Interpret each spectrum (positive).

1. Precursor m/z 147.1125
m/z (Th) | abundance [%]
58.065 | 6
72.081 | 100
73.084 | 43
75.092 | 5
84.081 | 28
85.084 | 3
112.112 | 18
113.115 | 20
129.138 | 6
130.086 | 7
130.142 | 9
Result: Composition C6H15N2O2+; not identified further. It comes off at 898 s. Collision energy 40.
Peak assignments: 58.065: C3H8N+; 72.081: C4H10N+; 75.092: C3H11N2+; 84.081: C5H10N+; 130.086: C6H12NO2+

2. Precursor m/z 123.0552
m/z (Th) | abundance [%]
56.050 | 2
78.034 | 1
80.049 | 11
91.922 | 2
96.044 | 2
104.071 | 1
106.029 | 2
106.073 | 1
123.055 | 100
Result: Nicotinamide, NC(=O)c1cccnc1; C6H6N2O, [M+H]+. No standard was run. It comes off at 881 s. Collision energy 40.
Ranked candidates for C6H6N2O [M+H]+: Nicotinamide, NC(=O)c1cccnc1, p=0.92; something else, p=0.08
Peak assignments: 56.050: C3H6N+; 78.034: C5H4N+; 80.049: C5H6N+; 96.044: C5H6NO+; 106.029: C6H4NO+; 123.055: C6H7N2O+ precursor

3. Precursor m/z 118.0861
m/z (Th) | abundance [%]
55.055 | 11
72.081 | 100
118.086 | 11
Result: Composition C5H12NO2+; not identified further. It comes off at 875 s. Collision energy 40.
Peak assignments: 55.055: C4H7+; 72.081: C4H10N+; 118.086: C5H12NO2+ precursor

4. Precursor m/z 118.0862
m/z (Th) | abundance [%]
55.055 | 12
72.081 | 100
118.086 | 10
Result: Composition C5H12NO2+; not identified further. It comes off at 863 s. Collision energy 40.
Peak assignments: 55.055: C4H7+; 72.081: C4H10N+; 118.086: C5H12NO2+ precursor

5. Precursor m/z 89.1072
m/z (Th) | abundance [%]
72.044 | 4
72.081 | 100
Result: Composition C4H13N2+; not identified further. It comes off at 884 s. Collision energy 40.
Ranked candidates for C4H12N2 [M+H]+: Putrescine, NCCCCN, p=0.14; 1,1-Dimethylethylenediamine, CN(C)CCN, p=0.05; 3-aminopropyl(methanidyl)azanium, [CH2-][NH2+]CCCN, p=0.04; N-Ethylethylenediamine, CCNCCN, p=0.04; something else, p=0.73
Peak assignments: 72.081: C4H10N+

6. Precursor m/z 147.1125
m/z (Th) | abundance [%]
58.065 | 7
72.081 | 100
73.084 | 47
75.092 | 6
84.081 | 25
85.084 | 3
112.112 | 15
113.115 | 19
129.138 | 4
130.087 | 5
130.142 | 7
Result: Composition C6H15N2O2+; not identified further. It comes off at 874 s. Collision energy 40.
Peak assignments: 58.065: C3H8N+; 72.081: C4H10N+; 84.081: C5H10N+; 130.087: C6H12NO2+

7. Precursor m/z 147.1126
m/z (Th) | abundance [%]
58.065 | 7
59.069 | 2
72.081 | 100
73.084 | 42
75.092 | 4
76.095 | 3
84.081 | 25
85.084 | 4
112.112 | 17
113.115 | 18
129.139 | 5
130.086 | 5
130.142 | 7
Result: Composition C6H15N2O2+; not identified further. It comes off at 886 s. Collision energy 40.
Peak assignments: 58.065: C3H8N+; 72.081: C4H10N+; 75.092: C3H11N2+; 84.081: C5H10N+; 130.086: C6H12NO2+

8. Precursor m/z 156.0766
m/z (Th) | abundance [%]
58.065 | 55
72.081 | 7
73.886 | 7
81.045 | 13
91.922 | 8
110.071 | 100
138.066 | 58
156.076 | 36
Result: Likely formula C6H9N3O2 ([M+H]+, ion C6H10N3O2+). It comes off at 886 s. Collision energy 40.
Ranked candidates for C6H9N3O2 [M+H]+: histidine, NC(Cc1c[nH]cn1)C(=O)O, p=0.15; something else, p=0.85
Peak assignments: 58.065: C3H8N+; 72.081: C4H10N+; 81.045: C4H5N2+; 110.071: C5H8N3+; 138.066: C6H8N3O+; 156.076: C6H10N3O2+ precursor

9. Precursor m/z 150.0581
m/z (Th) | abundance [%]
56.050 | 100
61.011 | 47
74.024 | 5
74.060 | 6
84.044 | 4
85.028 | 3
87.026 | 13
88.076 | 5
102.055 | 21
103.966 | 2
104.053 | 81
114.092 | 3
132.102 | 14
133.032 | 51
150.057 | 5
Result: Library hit: Methionine; C5H11NO2S; [M+H]+; CSCCC(N)C(=O)O. It comes off at 882 s. Collision energy 40.
Peak assignments: 56.050: C3H6N+; 61.011: C2H5S+; 74.024: C2H4NO2+; 74.060: C3H8NO+; 84.044: C4H6NO+; 85.028: C4H5O2+; 87.026: C4H7S+; 102.055: C4H8NO2+; 104.053: C4H10NS+; 133.032: C5H9O2S+; 150.057: C5H12NO2S+ precursor

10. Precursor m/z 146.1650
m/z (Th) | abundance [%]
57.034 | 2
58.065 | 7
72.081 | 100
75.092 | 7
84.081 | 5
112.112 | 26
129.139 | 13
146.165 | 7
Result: spermidine, C7H19N3, [M+H]+, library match (level 2). SMILES NCCCCNCCCN. It comes off at 891 s. Collision energy 40.
Peak assignments: 58.065: C3H8N+; 72.081: C4H10N+ from *CCCCN; 75.092: C3H11N2+; 129.139: C7H17N2+; 146.165: C7H20N3+ precursor

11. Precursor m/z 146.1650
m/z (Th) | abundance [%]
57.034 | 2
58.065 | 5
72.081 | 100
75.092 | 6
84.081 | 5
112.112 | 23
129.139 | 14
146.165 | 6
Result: Putatively spermidine (C7H19N3, [M+H]+): NCCCCNCCCN. It comes off at 866 s. Collision energy 40.
Peak assignments: 58.065: C3H8N+; 72.081: C4H10N+ from *CCCCN; 75.092: C3H11N2+; 129.139: C7H17N2+; 146.165: C7H20N3+ precursor

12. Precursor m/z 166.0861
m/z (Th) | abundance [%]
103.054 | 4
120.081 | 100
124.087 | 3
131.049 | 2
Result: Phenylalanine, NC(Cc1ccccc1)C(=O)O; C9H11NO2, [M+H]+. No standard was run. Class: Carboxylic acids and derivatives. It comes off at 865 s. Collision energy 40.
Ranked candidates for C9H11NO2 [M+H]+: Phenylalanine, NC(Cc1ccccc1)C(=O)O, p=0.94; something else, p=0.06
Peak assignments: 120.081: C8H10N+ phenylalanine immonium

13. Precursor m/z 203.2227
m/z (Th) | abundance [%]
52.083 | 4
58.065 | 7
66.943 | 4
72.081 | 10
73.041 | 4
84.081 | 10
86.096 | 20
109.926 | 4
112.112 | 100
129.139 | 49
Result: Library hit: Spermine; C10H26N4; [M+H]+; NCCCNCCCCNCCCN. Stereochemistry is not determined. It comes off at 863 s. Collision energy 40.
Peak assignments: 58.065: C3H8N+; 72.081: C4H10N+; 84.081: C5H10N+; 129.139: C7H17N2+ from *CCCCNCCCN

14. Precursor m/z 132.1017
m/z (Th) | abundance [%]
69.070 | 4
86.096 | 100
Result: Likely formula C6H13NO2 ([M+H]+, ion C6H14NO2+). It comes off at 898 s. Collision energy 40.
Ranked candidates for C6H13NO2 [M+H]+: Leucine, CC(C)CC(N)C(=O)O, p=0.31; Isoleucine, CCC(C)C(N)C(=O)O, p=0.05; something else, p=0.64
Peak assignments: 69.070: C5H9+; 86.096: C5H12N+

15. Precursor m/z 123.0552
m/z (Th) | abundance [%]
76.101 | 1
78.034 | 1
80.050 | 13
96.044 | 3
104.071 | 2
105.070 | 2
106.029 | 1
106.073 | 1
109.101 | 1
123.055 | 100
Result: Nicotinamide, NC(=O)c1cccnc1; C6H6N2O, [M+H]+. No standard was run. Class: Pyridines and derivatives. It comes off at 893 s. Collision energy 40.
Ranked candidates for C6H6N2O [M+H]+: Nicotinamide, NC(=O)c1cccnc1, p=0.93; something else, p=0.07
Peak assignments: 78.034: C5H4N+; 80.050: C5H6N+; 96.044: C5H6NO+; 106.029: C6H4NO+; 123.055: C6H7N2O+ precursor

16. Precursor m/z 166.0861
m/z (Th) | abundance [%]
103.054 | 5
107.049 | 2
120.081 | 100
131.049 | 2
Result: [M+H]+ of Phenylalanine (C9H11NO2); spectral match. NC(Cc1ccccc1)C(=O)O Stereochemistry is not determined. It comes off at 889 s. Collision energy 40.
Peak assignments: 103.054: C8H7+; 107.049: C7H7O+; 120.081: C8H10N+; 131.049: C9H7O+

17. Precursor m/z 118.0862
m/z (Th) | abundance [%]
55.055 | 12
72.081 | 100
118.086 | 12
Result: Composition C5H12NO2+; not identified further. Class: Carboxylic acids and derivatives. It comes off at 887 s. Collision energy 40.
Peak assignments: 55.055: C4H7+; 72.081: C4H10N+; 118.086: C5H12NO2+ precursor

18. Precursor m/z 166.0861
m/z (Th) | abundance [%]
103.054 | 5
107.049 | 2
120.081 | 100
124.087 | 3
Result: Phenylalanine, NC(Cc1ccccc1)C(=O)O; C9H11NO2, [M+H]+. No standard was run. Class: Carboxylic acids and derivatives. It comes off at 877 s. Collision energy 40.
Ranked candidates for C9H11NO2 [M+H]+: Phenylalanine, NC(Cc1ccccc1)C(=O)O, p=0.94; something else, p=0.06
Peak assignments: 103.054: C8H7+; 120.081: C8H10N+ phenylalanine immonium

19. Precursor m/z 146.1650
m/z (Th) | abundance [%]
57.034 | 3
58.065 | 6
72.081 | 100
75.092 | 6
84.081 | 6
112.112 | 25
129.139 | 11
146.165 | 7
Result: Neutral formula C7H19N3 ([M+H]+); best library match spermidine, SMILES NCCCCNCCCN. No standard was run, so an isomer is possible. It comes off at 879 s. Collision energy 40.
Peak assignments: 58.065: C3H8N+; 72.081: C4H10N+ from *CCCCN; 75.092: C3H11N2+; 129.139: C7H17N2+; 146.165: C7H20N3+ precursor

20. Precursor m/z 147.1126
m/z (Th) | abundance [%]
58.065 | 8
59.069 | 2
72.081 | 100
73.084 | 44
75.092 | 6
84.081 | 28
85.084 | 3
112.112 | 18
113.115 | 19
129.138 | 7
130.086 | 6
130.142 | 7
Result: Composition C6H15N2O2+; not identified further. It comes off at 861 s. Collision energy 40.
Peak assignments: 58.065: C3H8N+; 72.081: C4H10N+; 75.092: C3H11N2+; 84.081: C5H10N+; 130.086: C6H12NO2+

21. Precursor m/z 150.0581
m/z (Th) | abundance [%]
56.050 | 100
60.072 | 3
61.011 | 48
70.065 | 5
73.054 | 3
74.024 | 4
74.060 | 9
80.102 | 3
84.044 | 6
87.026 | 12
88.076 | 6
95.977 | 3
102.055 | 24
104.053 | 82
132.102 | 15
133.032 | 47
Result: Level 2: Methionine | C5H11NO2S | [M+H]+ | CSCCC(N)C(=O)O Regioisomers cannot be ruled out by MS2. It comes off at 870 s. Collision energy 40.
Peak assignments: 56.050: C3H6N+; 61.011: C2H5S+; 74.024: C2H4NO2+; 74.060: C3H8NO+; 84.044: C4H6NO+; 87.026: C4H7S+; 102.055: C4H8NO2+; 104.053: C4H10NS+; 133.032: C5H9O2S+

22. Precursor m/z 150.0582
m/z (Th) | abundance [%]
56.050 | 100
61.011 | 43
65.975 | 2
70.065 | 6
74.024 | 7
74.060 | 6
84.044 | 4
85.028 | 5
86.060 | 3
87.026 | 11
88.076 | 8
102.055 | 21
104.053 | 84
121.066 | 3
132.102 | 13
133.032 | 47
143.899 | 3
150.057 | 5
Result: Neutral formula C5H11NO2S ([M+H]+); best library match Methionine, SMILES CSCCC(N)C(=O)O. Stereochemistry is not determined. It comes off at 894 s. Collision energy 40.
Peak assignments: 56.050: C3H6N+; 61.011: C2H5S+; 74.024: C2H4NO2+; 74.060: C3H8NO+; 84.044: C4H6NO+; 85.028: C4H5O2+; 87.026: C4H7S+; 102.055: C4H8NO2+; 104.053: C4H10NS+; 133.032: C5H9O2S+; 150.057: C5H12NO2S+ precursor

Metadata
Species: Mus musculus
MS platform: Thermo Q Exactive Orbitrap
Sample: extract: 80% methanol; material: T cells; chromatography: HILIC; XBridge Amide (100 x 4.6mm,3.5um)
